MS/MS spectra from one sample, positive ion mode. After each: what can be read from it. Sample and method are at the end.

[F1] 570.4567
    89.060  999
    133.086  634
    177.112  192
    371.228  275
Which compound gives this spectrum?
C29H64NO9+; most likely C29H60O9 as [M+NH4]+. No structure assigned. Retention 11.5 min.
Annotated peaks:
- 89.060 C4H9O2+
- 177.112 C8H17O4+
- 371.228 C16H35O9+
Ranked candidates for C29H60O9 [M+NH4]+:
- 26% CCCCCCCCCCCC(C)OCCOCCOCCOCCOCCOCCOCCOCCO
- 14% CCCCCCCCCCCCCOCCOCCOCCOCCOCCOCCOCCOCCO
- 4% CCCCCCCCCCC(CC)OCCOCCOCCOCCOCCOCCOCCOCCO (in silico)
- 3% CCCCCCC(CCCCCC)OCCOCCOCCOCCOCCOCCOCCOCCO (in silico)
- 53% none of these

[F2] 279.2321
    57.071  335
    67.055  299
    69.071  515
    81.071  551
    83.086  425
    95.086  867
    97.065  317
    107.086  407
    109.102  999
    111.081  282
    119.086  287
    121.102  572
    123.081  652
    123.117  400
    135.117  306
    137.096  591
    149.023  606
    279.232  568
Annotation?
Ion formula C18H31O2+; adduct and structure open. May be an in-source fragment. Retention 12.2 min.
Annotated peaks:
- 57.071 C4H9+
- 67.055 C5H7+
- 69.071 C5H9+
- 81.071 C6H9+
- 83.086 C6H11+
- 95.086 C7H11+
- 97.065 C6H9O+
- 107.086 C8H11+
- 109.102 C8H13+
- 111.081 C7H11O+
- 119.086 C9H11+
- 123.117 C9H15+
- 135.117 C10H15+
- 137.096 C9H13O+
- 279.232 C18H31O2+ precursor

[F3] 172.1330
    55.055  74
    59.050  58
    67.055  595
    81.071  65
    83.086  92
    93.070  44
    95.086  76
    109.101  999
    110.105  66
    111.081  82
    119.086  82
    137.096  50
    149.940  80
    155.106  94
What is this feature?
Ion formula C9H18NO2+; adduct and structure open. Retention 11.4 min.
Annotated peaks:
- 55.055 C4H7+
- 59.050 C3H7O+
- 67.055 C5H7+
- 81.071 C6H9+
- 83.086 C6H11+
- 93.070 C7H9+
- 95.086 C7H11+
- 109.101 C8H13+
- 111.081 C7H11O+
- 119.086 C9H11+
- 137.096 C9H13O+
- 155.106 C9H15O2+

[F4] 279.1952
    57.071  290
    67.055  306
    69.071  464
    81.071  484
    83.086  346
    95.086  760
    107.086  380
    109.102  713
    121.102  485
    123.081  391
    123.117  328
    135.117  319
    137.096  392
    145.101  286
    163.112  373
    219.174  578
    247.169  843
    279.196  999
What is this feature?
Ion formula C17H27O3+; adduct and structure open. Retention 11.4 min.
Annotated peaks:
- 57.071 C4H9+
- 67.055 C5H7+
- 69.071 C5H9+
- 81.071 C6H9+
- 83.086 C6H11+
- 95.086 C7H11+
- 107.086 C8H11+
- 109.102 C8H13+
- 123.117 C9H15+
- 135.117 C10H15+
- 137.096 C9H13O+
- 145.101 C11H13+
- 163.112 C11H15O+
- 219.174 C15H23O+
- 247.169 C16H23O2+
- 279.196 C17H27O3+ precursor

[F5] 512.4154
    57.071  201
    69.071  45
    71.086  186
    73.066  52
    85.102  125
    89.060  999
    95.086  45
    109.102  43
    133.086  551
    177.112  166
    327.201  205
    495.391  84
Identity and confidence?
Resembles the [M+NH4]+ spectrum of Polidocanol (CCCCCCCCCCCCOCCOCCOCCOCCOCCOCCOCCOCCOCCO, m/z 600.4681); the precursor differs by -C4H8O2. So [M+NH4]+ of C26H54O8. Treat the relationship as a lead only. Retention 11.4 min.
Annotated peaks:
- 57.071 C4H9+
- 69.071 C5H9+
- 71.086 C5H11+
- 73.066 C4H9O+
- 85.102 C6H13+
- 89.060 C4H9O2+
- 177.112 C8H17O4+
- 327.201 C14H31O8+
- 495.391 C26H55O8+

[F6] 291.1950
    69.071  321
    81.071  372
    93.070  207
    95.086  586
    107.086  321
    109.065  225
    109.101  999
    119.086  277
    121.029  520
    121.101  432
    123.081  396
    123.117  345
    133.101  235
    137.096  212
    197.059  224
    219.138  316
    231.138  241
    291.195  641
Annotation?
Ion formula C18H27O3+; adduct and structure open. Retention 11.4 min.
Annotated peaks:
- 69.071 C5H9+
- 81.071 C6H9+
- 93.070 C7H9+
- 95.086 C7H11+
- 107.086 C8H11+
- 109.065 C7H9O+
- 109.101 C8H13+
- 119.086 C9H11+
- 121.029 C7H5O2+
- 123.117 C9H15+
- 137.096 C9H13O+
- 231.138 C15H19O2+
- 291.195 C18H27O3+ precursor

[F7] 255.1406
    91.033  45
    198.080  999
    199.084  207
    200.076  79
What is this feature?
Unassigned. Retention 11.4 min.

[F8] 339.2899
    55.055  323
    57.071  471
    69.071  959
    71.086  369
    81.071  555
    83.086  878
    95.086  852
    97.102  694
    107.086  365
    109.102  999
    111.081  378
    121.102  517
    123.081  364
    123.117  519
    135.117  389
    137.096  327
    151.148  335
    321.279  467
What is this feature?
Ion formula C21H39O3+; adduct and structure open. Retention 12.2 min.
Annotated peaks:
- 55.055 C4H7+
- 57.071 C4H9+
- 69.071 C5H9+
- 71.086 C5H11+
- 81.071 C6H9+
- 83.086 C6H11+
- 95.086 C7H11+
- 97.102 C7H13+
- 107.086 C8H11+
- 109.102 C8H13+
- 111.081 C7H11O+
- 123.117 C9H15+
- 135.117 C10H15+
- 137.096 C9H13O+
- 151.148 C11H19+
- 321.279 C21H37O2+

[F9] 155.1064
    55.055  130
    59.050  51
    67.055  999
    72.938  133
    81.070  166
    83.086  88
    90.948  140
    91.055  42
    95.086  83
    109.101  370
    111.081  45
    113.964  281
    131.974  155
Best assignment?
C9H15O2+; most likely C9H14O2 as [M+H]+. No structure assigned. Retention 11.5 min.
Annotated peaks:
- 55.055 C4H7+
- 59.050 C3H7O+
- 67.055 C5H7+
- 81.070 C6H9+
- 83.086 C6H11+
- 91.055 C7H7+
- 95.086 C7H11+
- 109.101 C8H13+
- 111.081 C7H11O+

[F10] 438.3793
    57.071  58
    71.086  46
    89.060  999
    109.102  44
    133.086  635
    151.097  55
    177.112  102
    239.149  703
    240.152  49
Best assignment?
C23H52NO6+; most likely C23H48O6 as [M+NH4]+. No structure assigned. Likely class: Organooxygen compounds. Retention 11.8 min.
Annotated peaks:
- 57.071 C4H9+
- 71.086 C5H11+
- 109.102 C8H13+
- 151.097 C6H15O4+
- 239.149 C10H23O6+
Ranked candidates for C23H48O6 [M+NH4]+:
- 22% 2-[2-[2-[2-(2-tridecoxyethoxy)ethoxy]ethoxy]ethoxy]ethanol, CCCCCCCCCCCCCOCCOCCOCCOCCOCCO
- 5% CCCCCCCCCCCC(C)OCCOCCOCCOCCOCCO (in silico)
- 73% none of these

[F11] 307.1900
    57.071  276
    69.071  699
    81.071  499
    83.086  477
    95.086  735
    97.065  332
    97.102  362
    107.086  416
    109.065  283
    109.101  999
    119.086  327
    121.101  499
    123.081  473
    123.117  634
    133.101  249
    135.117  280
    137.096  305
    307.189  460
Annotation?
Ion formula C18H27O4+; adduct and structure open. Retention 11.4 min.
Annotated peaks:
- 57.071 C4H9+
- 69.071 C5H9+
- 81.071 C6H9+
- 83.086 C6H11+
- 95.086 C7H11+
- 97.065 C6H9O+
- 97.102 C7H13+
- 107.086 C8H11+
- 109.065 C7H9O+
- 109.101 C8H13+
- 119.086 C9H11+
- 123.117 C9H15+
- 135.117 C10H15+
- 137.096 C9H13O+
- 307.189 C18H27O4+ precursor

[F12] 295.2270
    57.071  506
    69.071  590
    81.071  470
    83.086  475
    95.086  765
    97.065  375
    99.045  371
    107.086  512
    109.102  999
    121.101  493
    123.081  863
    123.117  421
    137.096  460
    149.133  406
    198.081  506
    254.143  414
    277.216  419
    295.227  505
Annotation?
Ion formula C18H31O3+; adduct and structure open. Retention 11.8 min.
Annotated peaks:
- 57.071 C4H9+
- 69.071 C5H9+
- 81.071 C6H9+
- 83.086 C6H11+
- 95.086 C7H11+
- 97.065 C6H9O+
- 99.045 C5H7O2+
- 107.086 C8H11+
- 109.102 C8H13+
- 123.117 C9H15+
- 137.096 C9H13O+
- 149.133 C11H17+
- 277.216 C18H29O2+
- 295.227 C18H31O3+ precursor

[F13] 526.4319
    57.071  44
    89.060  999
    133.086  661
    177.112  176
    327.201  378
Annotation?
C27H60NO8+; most likely C27H56O8 as [M+NH4]+. No structure assigned. Likely class: Organooxygen compounds. Retention 11.8 min.
Annotated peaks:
- 57.071 C4H9+
- 327.201 C14H31O8+
Ranked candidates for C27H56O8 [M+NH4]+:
- 19% CCCCCCCCCCCCCOCCOCCOCCOCCOCCOCCOCCO
- 10% CCCCCCCCCCCC(C)OCCOCCOCCOCCOCCOCCOCCO (in silico)
- 71% none of these

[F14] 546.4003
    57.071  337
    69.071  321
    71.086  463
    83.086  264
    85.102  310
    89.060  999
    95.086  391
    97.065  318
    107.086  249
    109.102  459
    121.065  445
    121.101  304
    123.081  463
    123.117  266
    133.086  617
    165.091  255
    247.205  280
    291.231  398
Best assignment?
C29H56NO8+; most likely C29H52O8 as [M+NH4]+. No structure assigned. Retention 11.3 min.
Annotated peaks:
- 57.071 C4H9+
- 69.071 C5H9+
- 71.086 C5H11+
- 83.086 C6H11+
- 85.102 C6H13+
- 95.086 C7H11+
- 97.065 C6H9O+
- 107.086 C8H11+
- 109.102 C8H13+
- 121.065 C8H9O+
- 123.117 C9H15+
- 165.091 C10H13O2+
- 247.205 C17H27O+

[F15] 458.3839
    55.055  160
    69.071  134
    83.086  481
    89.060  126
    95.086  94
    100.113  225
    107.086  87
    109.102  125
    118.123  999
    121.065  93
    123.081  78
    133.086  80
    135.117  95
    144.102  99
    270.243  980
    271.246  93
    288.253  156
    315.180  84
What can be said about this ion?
C26H52NO5+; most likely C26H51NO5 as [M+H]+. No structure assigned. Retention 11.3 min.
Annotated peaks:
- 55.055 C4H7+
- 69.071 C5H9+
- 83.086 C6H11+
- 95.086 C7H11+
- 100.113 C6H14N+
- 107.086 C8H11+
- 109.102 C8H13+
- 118.123 C6H16NO+
- 121.065 C8H9O+
- 135.117 C10H15+
- 144.102 C7H14NO2+

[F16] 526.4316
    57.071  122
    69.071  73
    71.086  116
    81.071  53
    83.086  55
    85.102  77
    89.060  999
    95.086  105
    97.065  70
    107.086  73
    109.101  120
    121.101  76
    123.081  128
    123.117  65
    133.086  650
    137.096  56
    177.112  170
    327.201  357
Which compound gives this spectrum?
C27H60NO8+; most likely C27H56O8 as [M+NH4]+. No structure assigned. Retention 11.4 min.
Annotated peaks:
- 57.071 C4H9+
- 69.071 C5H9+
- 71.086 C5H11+
- 81.071 C6H9+
- 83.086 C6H11+
- 85.102 C6H13+
- 95.086 C7H11+
- 97.065 C6H9O+
- 107.086 C8H11+
- 109.101 C8H13+
- 123.117 C9H15+
- 137.096 C9H13O+
Ranked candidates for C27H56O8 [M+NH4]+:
- 19% CCCCCCCCCCCCCOCCOCCOCCOCCOCCOCCOCCO
- 10% CCCCCCCCCCCC(C)OCCOCCOCCOCCOCCOCCOCCO (in silico)
- 71% none of these

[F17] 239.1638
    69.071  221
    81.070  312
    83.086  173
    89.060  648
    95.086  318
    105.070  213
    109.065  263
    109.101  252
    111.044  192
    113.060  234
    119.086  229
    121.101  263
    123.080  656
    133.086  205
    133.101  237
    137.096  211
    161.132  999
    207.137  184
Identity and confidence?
C14H23O3+; most likely C14H22O3 as [M+H]+. No structure assigned. Retention 11.4 min.
Annotated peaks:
- 69.071 C5H9+
- 81.070 C6H9+
- 83.086 C6H11+
- 95.086 C7H11+
- 105.070 C8H9+
- 109.065 C7H9O+
- 109.101 C8H13+
- 111.044 C6H7O2+
- 113.060 C6H9O2+
- 119.086 C9H11+
- 137.096 C9H13O+
- 161.132 C12H17+

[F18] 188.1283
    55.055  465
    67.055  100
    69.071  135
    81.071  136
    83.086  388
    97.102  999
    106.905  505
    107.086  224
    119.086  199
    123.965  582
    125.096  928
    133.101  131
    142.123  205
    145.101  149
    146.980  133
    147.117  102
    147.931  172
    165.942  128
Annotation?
Ion formula C9H18NO3+; adduct and structure open. Retention 12.3 min.
Annotated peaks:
- 55.055 C4H7+
- 67.055 C5H7+
- 69.071 C5H9+
- 81.071 C6H9+
- 83.086 C6H11+
- 97.102 C7H13+
- 107.086 C8H11+
- 125.096 C8H13O+

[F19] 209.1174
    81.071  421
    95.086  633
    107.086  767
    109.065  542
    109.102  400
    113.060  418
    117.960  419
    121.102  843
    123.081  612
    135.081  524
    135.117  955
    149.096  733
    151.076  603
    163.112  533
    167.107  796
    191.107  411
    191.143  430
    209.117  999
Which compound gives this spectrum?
Ion formula C12H17O3+; adduct and structure open. Retention 12.3 min.
Annotated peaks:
- 81.071 C6H9+
- 95.086 C7H11+
- 107.086 C8H11+
- 109.065 C7H9O+
- 109.102 C8H13+
- 113.060 C6H9O2+
- 135.081 C9H11O+
- 135.117 C10H15+
- 149.096 C10H13O+
- 151.076 C9H11O2+
- 163.112 C11H15O+
- 167.107 C10H15O2+
- 191.107 C12H15O2+
- 209.117 C12H17O3+ precursor

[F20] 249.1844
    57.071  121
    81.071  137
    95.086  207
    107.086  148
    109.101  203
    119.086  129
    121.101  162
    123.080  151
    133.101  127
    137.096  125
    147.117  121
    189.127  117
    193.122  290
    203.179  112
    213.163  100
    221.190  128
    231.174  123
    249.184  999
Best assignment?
Ion formula C16H25O2+; adduct and structure open. Retention 11.5 min.
Annotated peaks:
- 57.071 C4H9+
- 81.071 C6H9+
- 95.086 C7H11+
- 107.086 C8H11+
- 109.101 C8H13+
- 119.086 C9H11+
- 137.096 C9H13O+
- 147.117 C11H15+
- 193.122 C12H17O2+
- 203.179 C15H23+
- 249.184 C16H25O2+ precursor

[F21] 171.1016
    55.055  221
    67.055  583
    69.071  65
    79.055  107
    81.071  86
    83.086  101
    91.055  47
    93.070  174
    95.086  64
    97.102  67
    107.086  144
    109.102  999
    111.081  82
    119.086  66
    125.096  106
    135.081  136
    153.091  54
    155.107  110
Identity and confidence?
Ion formula C9H15O3+; adduct and structure open. Retention 11.7 min.
Annotated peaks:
- 55.055 C4H7+
- 67.055 C5H7+
- 69.071 C5H9+
- 79.055 C6H7+
- 81.071 C6H9+
- 83.086 C6H11+
- 91.055 C7H7+
- 93.070 C7H9+
- 95.086 C7H11+
- 97.102 C7H13+
- 107.086 C8H11+
- 109.102 C8H13+
- 111.081 C7H11O+
- 125.096 C8H13O+
- 135.081 C9H11O+
- 153.091 C9H13O2+

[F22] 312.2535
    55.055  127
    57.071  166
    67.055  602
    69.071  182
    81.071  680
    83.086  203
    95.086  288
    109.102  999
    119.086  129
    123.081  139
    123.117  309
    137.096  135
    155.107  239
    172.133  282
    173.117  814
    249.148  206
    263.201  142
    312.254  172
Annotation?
Ion formula C18H34NO3+; adduct and structure open. Retention 11.5 min.
Annotated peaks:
- 55.055 C4H7+
- 57.071 C4H9+
- 67.055 C5H7+
- 69.071 C5H9+
- 81.071 C6H9+
- 83.086 C6H11+
- 95.086 C7H11+
- 109.102 C8H13+
- 119.086 C9H11+
- 123.117 C9H15+
- 137.096 C9H13O+
- 155.107 C9H15O2+
- 172.133 C9H18NO2+
- 173.117 C9H17O3+
- 263.201 C17H27O2+
- 312.254 C18H34NO3+ precursor

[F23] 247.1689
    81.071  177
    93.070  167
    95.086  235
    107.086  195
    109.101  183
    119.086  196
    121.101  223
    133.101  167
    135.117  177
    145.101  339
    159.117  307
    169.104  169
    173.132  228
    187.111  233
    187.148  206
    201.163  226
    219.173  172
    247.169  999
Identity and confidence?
Ion formula C16H23O2+; adduct and structure open. Retention 11.5 min.
Annotated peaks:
- 81.071 C6H9+
- 93.070 C7H9+
- 95.086 C7H11+
- 107.086 C8H11+
- 109.101 C8H13+
- 119.086 C9H11+
- 135.117 C10H15+
- 145.101 C11H13+
- 159.117 C12H15+
- 173.132 C13H17+
- 187.111 C13H15O+
- 247.169 C16H23O2+ precursor

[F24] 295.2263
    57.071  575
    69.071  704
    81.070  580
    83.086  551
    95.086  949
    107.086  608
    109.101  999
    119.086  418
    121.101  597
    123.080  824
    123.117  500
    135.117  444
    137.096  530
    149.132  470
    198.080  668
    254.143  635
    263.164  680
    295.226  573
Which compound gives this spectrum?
Ion formula C18H31O3+; adduct and structure open. Retention 11.4 min.
Annotated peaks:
- 57.071 C4H9+
- 69.071 C5H9+
- 81.070 C6H9+
- 83.086 C6H11+
- 95.086 C7H11+
- 107.086 C8H11+
- 109.101 C8H13+
- 119.086 C9H11+
- 123.117 C9H15+
- 135.117 C10H15+
- 137.096 C9H13O+
- 149.132 C11H17+
- 295.226 C18H31O3+ precursor

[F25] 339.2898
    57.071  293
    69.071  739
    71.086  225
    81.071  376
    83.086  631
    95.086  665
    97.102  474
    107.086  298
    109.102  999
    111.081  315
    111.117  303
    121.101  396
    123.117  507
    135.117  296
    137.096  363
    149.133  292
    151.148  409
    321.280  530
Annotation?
Ion formula C21H39O3+; adduct and structure open. Retention 11.7 min.
Annotated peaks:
- 57.071 C4H9+
- 69.071 C5H9+
- 71.086 C5H11+
- 81.071 C6H9+
- 83.086 C6H11+
- 95.086 C7H11+
- 97.102 C7H13+
- 107.086 C8H11+
- 109.102 C8H13+
- 111.081 C7H11O+
- 111.117 C8H15+
- 123.117 C9H15+
- 135.117 C10H15+
- 137.096 C9H13O+
- 149.133 C11H17+
- 151.148 C11H19+
- 321.280 C21H37O2+

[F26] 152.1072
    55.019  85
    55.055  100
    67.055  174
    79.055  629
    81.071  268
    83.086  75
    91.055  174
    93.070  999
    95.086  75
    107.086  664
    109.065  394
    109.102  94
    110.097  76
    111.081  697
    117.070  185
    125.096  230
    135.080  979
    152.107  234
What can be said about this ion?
Ion formula C9H14NO+; adduct and structure open. Retention 11.6 min.
Annotated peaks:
- 55.019 C3H3O+
- 55.055 C4H7+
- 67.055 C5H7+
- 79.055 C6H7+
- 81.071 C6H9+
- 83.086 C6H11+
- 91.055 C7H7+
- 93.070 C7H9+
- 95.086 C7H11+
- 107.086 C8H11+
- 109.065 C7H9O+
- 109.102 C8H13+
- 110.097 C7H12N+
- 111.081 C7H11O+
- 117.070 C9H9+
- 125.096 C8H13O+
- 135.080 C9H11O+
- 152.107 C9H14NO+ precursor

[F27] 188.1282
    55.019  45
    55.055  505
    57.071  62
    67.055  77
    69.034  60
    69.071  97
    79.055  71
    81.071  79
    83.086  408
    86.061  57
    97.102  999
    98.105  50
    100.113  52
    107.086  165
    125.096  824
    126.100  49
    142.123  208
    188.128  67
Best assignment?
C9H18NO3+; most likely C9H17NO3 as [M+H]+. No structure assigned. Retention 11.7 min.
Annotated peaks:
- 55.019 C3H3O+
- 55.055 C4H7+
- 57.071 C4H9+
- 67.055 C5H7+
- 69.034 C4H5O+
- 69.071 C5H9+
- 79.055 C6H7+
- 81.071 C6H9+
- 83.086 C6H11+
- 86.061 C4H8NO+
- 97.102 C7H13+
- 100.113 C6H14N+
- 107.086 C8H11+
- 125.096 C8H13O+
- 142.123 C8H16NO+
- 188.128 C9H18NO3+ precursor

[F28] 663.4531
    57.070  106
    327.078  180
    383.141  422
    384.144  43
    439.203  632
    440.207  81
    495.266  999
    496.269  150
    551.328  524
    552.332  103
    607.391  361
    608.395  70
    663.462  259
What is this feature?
Level 2: Tris(2,4-di-tert-butylphenyl)phosphate | C42H63O4P | [M+H]+ | CC(C)(C)c1ccc(OP(=O)(Oc2ccc(C(C)(C)C)cc2C(C)(C)C)Oc2ccc(C(C)(C)C)cc2C(C)(C)C)c(C(C)(C)C)c1. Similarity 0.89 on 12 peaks. Retention 11.3 min.
Annotated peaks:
- 383.141 C22H24O4P+
- 439.203 C26H32O4P+
- 495.266 C30H40O4P+
- 551.328 C34H48O4P+
- 607.391 C38H56O4P+
- 663.462 C42H64O4P+ precursor

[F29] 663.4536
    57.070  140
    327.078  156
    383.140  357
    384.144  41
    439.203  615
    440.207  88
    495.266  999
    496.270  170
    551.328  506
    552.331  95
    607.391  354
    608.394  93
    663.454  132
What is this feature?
Putatively Tris(2,4-di-tert-butylphenyl)phosphate (C42H63O4P, [M+H]+): CC(C)(C)c1ccc(OP(=O)(Oc2ccc(C(C)(C)C)cc2C(C)(C)C)Oc2ccc(C(C)(C)C)cc2C(C)(C)C)c(C(C)(C)C)c1. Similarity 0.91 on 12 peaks. Retention 11.8 min.
Annotated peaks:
- 439.203 C26H32O4P+
- 495.266 C30H40O4P+
- 551.328 C34H48O4P+
- 607.391 C38H56O4P+
- 663.454 C42H64O4P+ precursor

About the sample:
Source given for the study: environmental samples
Material: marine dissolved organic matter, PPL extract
Extract: PPL solid-phase extraction
Method: laboratory 12
Project: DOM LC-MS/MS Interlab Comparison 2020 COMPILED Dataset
